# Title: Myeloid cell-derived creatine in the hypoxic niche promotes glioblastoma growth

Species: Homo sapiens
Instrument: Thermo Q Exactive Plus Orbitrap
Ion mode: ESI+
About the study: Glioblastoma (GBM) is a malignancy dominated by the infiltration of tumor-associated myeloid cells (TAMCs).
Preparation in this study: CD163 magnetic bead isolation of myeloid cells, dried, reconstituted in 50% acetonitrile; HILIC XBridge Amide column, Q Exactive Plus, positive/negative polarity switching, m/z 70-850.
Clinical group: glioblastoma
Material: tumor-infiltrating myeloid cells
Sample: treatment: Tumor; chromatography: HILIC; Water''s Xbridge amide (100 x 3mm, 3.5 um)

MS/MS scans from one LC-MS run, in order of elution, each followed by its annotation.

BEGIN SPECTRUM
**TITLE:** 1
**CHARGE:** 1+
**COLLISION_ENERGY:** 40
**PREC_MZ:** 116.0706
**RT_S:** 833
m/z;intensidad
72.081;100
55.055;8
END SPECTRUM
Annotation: Composition C5H10NO2+; not identified further.
Peak formulas, by exact mass: 55.055: C4H7+ (loss of CH3NO2); 72.081: C4H10N+ (loss of CO2)

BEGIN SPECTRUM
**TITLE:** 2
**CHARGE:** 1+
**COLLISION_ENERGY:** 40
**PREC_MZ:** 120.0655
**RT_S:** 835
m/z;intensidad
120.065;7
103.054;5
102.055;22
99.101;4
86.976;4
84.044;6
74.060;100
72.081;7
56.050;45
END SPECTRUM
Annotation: C4H10NO3+; most likely C4H9NO3 as [M+H]+. No structure assigned. Likely class: Carboxylic acids and derivatives.
Structure candidates for C4H9NO3 [M+H]+, most likely first: threonine, CC(O)C(N)C(=O)O (0.16); other (0.84)
Peak formulas, by exact mass: 56.050: C3H6N+ (loss of CH2O2 + H2O); 74.060: C3H8NO+ (loss of CH2O2); 84.044: C4H6NO+ (loss of 2 H2O); 102.055: C4H8NO2+ (loss of H2O); 120.065: C4H10NO3+ precursor

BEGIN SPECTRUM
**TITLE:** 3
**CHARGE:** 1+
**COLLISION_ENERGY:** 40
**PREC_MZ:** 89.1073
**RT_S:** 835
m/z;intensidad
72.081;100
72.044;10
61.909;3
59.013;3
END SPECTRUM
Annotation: C4H13N2+; most likely C4H12N2 as [M+H]+. No structure assigned.
Structure candidates for C4H12N2 [M+H]+, most likely first: Putrescine, NCCCCN (0.34); other (0.66)
Peak formulas, by exact mass: 72.081: C4H10N+ (loss of NH3)

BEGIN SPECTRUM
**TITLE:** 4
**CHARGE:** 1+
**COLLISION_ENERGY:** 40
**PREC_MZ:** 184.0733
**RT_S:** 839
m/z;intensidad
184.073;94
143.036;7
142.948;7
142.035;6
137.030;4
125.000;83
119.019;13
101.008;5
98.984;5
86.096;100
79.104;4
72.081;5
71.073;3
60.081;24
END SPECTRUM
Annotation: Composition C5H15NO4P+; not identified further.
Peak formulas, by exact mass: 60.081: C3H10N+; 72.081: C4H10N+; 86.096: C5H12N+ (loss of H3PO4); 98.984: H4O4P+ (loss of C5H11N); 125.000: C2H6O4P+ (loss of C3H9N); 184.073: C5H15NO4P+ precursor

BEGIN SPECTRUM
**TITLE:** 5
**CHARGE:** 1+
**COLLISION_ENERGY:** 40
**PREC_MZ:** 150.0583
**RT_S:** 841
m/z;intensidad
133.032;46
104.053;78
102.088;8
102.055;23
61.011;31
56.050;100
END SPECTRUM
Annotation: Putatively Methionine (C5H11NO2S, [M+H]+): CSCCC(N)C(=O)O.
Peak formulas, by exact mass: 56.050: C3H6N+ (loss of C2H6O2S); 61.011: C2H5S+ (loss of C3H7NO2); 102.055: C4H8NO2+ (loss of CH4S); 104.053: C4H10NS+ (loss of CH2O2); 133.032: C5H9O2S+ (loss of NH3)

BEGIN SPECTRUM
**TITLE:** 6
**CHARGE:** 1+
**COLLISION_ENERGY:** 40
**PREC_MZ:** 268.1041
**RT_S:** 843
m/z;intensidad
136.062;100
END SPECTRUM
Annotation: Composition C10H14N5O4+; not identified further.
Structure candidates for C10H13N5O4 [M+H]+, most likely first: 2-(hydroxymethyl)-5-(2-imino-1H-purin-9-yl)oxolane-3,4-diol, N=c1nc2c(c[nH]1)ncn2C1OC(CO)C(O)C1O (0.17); Adenosine, Nc1ncnc2c1ncn2C1OC(CO)C(O)C1O (0.09); Nc1nncc2c1ncn2C1OC(CO)C(O)C1O (0.05); 2-(6-aminopurin-9-yl)oxane-3,4,5-triol, Nc1ncnc2c1ncn2C1OCC(O)C(O)C1O (0.05); other (0.64)
Peak formulas, by exact mass: 136.062: C5H6N5+

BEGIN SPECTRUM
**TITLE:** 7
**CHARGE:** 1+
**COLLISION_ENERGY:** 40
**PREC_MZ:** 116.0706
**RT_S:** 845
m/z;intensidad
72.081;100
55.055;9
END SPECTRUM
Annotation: Composition C5H10NO2+; not identified further.
Peak formulas, by exact mass: 55.055: C4H7+ (loss of CH3NO2); 72.081: C4H10N+ (loss of CO2)

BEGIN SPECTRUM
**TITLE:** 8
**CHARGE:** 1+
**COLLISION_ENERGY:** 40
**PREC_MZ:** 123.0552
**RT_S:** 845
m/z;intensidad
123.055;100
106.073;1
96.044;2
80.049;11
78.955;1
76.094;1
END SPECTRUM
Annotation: C6H7N2O+; most likely C6H6N2O as [M+H]+. No structure assigned.
Structure candidates for C6H6N2O [M+H]+, most likely first: Nicotinamide, NC(=O)c1cccnc1 (0.48); Isonicotinamide, NC(=O)c1ccncc1 (0.31); other (0.21)
Peak formulas, by exact mass: 80.049: C5H6N+ (loss of HNCO); 96.044: C5H6NO+ (loss of HCN); 123.055: C6H7N2O+ precursor
